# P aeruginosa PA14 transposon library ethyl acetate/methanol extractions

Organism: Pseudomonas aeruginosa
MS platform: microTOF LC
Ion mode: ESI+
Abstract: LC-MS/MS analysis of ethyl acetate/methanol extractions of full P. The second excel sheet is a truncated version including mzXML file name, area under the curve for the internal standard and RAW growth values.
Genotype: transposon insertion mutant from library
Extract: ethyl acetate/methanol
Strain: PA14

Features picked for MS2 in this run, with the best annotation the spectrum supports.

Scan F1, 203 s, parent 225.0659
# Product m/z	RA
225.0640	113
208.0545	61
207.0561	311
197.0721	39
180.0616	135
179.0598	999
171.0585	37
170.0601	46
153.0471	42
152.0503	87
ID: [M+H]+ of C13H8N2O2: phenazine-1-carboxylic acid, O=C(O)c1cccc2nc3ccccc3nc12. Class: Diazanaphthalenes. Estimated probability 0.95.
Candidates for C13H8N2O2 [M+H]+, with the chance of each: phenazine-1-carboxylic acid, O=C(O)c1cccc2nc3ccccc3nc12: 0.95 | other: 0.05

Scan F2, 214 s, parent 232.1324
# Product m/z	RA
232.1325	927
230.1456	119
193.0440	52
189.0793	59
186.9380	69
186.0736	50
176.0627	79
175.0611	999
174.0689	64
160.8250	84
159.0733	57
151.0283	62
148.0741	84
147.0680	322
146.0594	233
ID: Likely formula C14H17NO2 ([M+H]+, ion C14H18NO2+). Class: Quinolines and derivatives. Estimated probability 0.97.
Candidates for C14H17NO2 [M+H]+, with the chance of each: 3-hydroxy-2-pentyl-1H-quinolin-4-one, CCCCCc1nc2ccccc2c(O)c1O (in silico): 0.10 | CCCCCc1cc(=O)c2cc(O)ccc2[nH]1 (in silico): 0.03 | CCCCCc1cc(=O)c2ccc(O)cc2[nH]1 (in silico): 0.03 | other: 0.84

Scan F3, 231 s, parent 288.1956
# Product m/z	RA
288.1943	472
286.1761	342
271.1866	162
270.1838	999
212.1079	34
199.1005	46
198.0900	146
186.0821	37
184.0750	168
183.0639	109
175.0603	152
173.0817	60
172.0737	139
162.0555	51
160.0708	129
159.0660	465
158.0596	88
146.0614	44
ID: Ion formula C18H26NO2+; adduct and structure open. Class: Quinolines and derivatives. Estimated probability 1.00.

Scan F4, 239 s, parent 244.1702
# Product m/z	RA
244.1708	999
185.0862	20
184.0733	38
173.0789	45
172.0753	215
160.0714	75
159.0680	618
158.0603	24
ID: [M+H]+ of C16H21NO: HHQ, CCCCCCCc1cc(=O)c2ccccc2[nH]1. Class: Quinolines and derivatives. Estimated probability 0.99.
Candidates for C16H21NO [M+H]+, with the chance of each: HHQ, CCCCCCCc1cc(=O)c2ccccc2[nH]1: 0.99 | other: 0.01

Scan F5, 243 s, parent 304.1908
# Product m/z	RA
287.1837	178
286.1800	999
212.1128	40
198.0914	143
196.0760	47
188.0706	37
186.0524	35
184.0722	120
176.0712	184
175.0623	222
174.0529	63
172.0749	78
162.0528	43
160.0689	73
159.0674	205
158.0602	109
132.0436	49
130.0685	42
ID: Ion formula C18H26NO3+; adduct and structure open. Class: Quinolines and derivatives. Estimated probability 0.97.

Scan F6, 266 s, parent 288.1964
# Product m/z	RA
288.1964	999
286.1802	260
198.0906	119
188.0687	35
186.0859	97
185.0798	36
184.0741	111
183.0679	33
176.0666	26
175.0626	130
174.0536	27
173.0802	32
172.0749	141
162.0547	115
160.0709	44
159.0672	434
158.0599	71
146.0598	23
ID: Fragments: 172.0749 C11H10NO+, 162.0547 C9H8NO2+. Ion formula C18H26NO2+; adduct and structure open. Class: Quinolines and derivatives. Estimated probability 1.00.

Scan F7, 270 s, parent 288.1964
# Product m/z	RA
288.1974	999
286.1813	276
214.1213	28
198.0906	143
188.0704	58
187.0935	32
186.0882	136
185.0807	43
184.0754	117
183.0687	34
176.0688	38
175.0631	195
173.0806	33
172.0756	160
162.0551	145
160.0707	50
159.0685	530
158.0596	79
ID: Assigned ions: 188.0704 C11H10NO2+, 172.0756 C11H10NO+, 162.0551 C9H8NO2+, 158.0596 C10H8NO+. Ion formula C18H26NO2+; adduct and structure open. Class: Quinolines and derivatives. Estimated probability 1.00.

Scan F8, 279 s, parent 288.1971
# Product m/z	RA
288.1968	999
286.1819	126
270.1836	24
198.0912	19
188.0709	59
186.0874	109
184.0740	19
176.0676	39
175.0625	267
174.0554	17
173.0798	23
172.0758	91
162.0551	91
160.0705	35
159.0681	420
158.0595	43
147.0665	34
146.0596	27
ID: Ion formula C18H26NO2+; adduct and structure open. Class: Quinolines and derivatives. Estimated probability 1.00.
